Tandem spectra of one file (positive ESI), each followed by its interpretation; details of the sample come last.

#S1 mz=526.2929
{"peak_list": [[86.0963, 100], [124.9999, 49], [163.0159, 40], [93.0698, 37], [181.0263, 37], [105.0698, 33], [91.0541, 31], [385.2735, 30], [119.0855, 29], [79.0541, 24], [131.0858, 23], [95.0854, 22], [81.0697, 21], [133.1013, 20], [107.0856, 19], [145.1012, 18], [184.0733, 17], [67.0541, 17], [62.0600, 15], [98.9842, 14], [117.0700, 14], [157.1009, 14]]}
Ion formula probably C27H45NO7P+. Likely class: Glycerophospholipids. Elutes at 17.9 min.
Peaks: 62.0600 C2H8NO+; 67.0541 C5H7+; 79.0541 C6H7+; 81.0697 C6H9+; 86.0963 C5H12N+; 91.0541 C7H7+; 93.0698 C7H9+; 95.0854 C7H11+; 98.9842 H4O4P+; 105.0698 C8H9+; 107.0856 C8H11+; 117.0700 C9H9+; 119.0855 C9H11+; 124.9999 C2H6O4P+; 131.0858 C10H11+; 133.1013 C10H13+; 145.1012 C11H13+; 157.1009 C12H13+; 163.0159 C5H8O4P+; 181.0263 C5H10O5P+; 184.0733 C5H15NO4P+; 385.2735 C25H37O3+

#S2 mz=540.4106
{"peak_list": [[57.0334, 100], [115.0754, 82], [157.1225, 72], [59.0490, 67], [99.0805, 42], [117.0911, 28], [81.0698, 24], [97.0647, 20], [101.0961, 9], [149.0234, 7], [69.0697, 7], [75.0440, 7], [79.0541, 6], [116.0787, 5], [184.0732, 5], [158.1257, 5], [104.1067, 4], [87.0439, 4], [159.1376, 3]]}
C27H58NO9+; most likely C27H54O9 as [M+NH4]+. No structure assigned. Elutes at 17.7 min.
Peaks: 57.0334 C3H5O+; 59.0490 C3H7O+; 69.0697 C5H9+; 75.0440 C3H7O2+; 79.0541 C6H7+; 81.0698 C6H9+; 97.0647 C6H9O+; 99.0805 C6H11O+; 101.0961 C6H13O+; 115.0754 C6H11O2+; 117.0911 C6H13O2+; 149.0234 C8H5O3+; 157.1225 C9H17O2+
Ranked candidates for C27H54O9 [M+NH4]+: C=CCOCC(C)OCC(C)OCC(C)OCC(C)OCC(C)OCC(C)OCC(C)OCC(C)O (in silico): 0.19; C=CCOC(C)COC(C)COC(C)COC(C)COC(C)COC(C)COC(C)COC(C)CO (in silico): 0.03; something else: 0.78

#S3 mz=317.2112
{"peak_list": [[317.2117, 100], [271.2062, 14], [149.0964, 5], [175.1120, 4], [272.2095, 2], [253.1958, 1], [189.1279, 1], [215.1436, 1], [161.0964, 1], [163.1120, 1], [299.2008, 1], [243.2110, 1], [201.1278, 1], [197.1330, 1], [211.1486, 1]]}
The ion is C20H29O3+. Elutes at 18.1 min.
Peaks: 149.0964 C10H13O+; 161.0964 C11H13O+; 163.1120 C11H15O+; 175.1120 C12H15O+; 189.1279 C13H17O+; 197.1330 C15H17+; 201.1278 C14H17O+; 215.1436 C15H19O+; 243.2110 C18H27+; 253.1958 C19H25+; 271.2062 C19H27O+; 299.2008 C20H27O2+; 317.2117 C20H29O3+ (precursor)

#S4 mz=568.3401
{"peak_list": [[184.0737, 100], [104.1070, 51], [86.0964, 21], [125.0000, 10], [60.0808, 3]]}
lysophosphatidylcholine; LPC 22:6; C30H50NO7P; [M+H]+. Elutes at 17.9 min.
Peaks: 86.0964 C5H12N+; 104.1070 C5H14NO+; 125.0000 C2H6O4P+; 184.0737 C5H15NO4P+

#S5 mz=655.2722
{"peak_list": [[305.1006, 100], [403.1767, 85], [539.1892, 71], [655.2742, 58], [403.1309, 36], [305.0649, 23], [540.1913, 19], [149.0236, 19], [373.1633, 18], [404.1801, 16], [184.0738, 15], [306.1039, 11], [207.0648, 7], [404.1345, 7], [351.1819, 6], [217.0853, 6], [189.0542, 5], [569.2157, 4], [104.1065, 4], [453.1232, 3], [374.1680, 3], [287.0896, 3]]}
C33H44NaO12+; most likely C33H44O12 as [M+Na]+. No structure assigned. Elutes at 18.2 min.
Peaks: 149.0236 C8H5O3+; 184.0738 C9H12O4+•; 189.0542 C11H9O3+; 207.0648 C11H11O4+; 217.0853 C13H13O3+; 305.0649 C15H13O7+; 305.1006 C14H18NaO6+; 373.1633 C19H26NaO6+; 539.1892 C27H32NaO10+; 655.2742 C33H44NaO12+ (precursor)

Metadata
Source given for the study: environmental samples
MS platform: Q Exactive
Preparation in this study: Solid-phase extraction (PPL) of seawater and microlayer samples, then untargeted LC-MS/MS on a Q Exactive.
Sample metadata: material: total organic matter; setting: seaspray mesocosm; extract: solid-phase extraction (PPL)
Dataset: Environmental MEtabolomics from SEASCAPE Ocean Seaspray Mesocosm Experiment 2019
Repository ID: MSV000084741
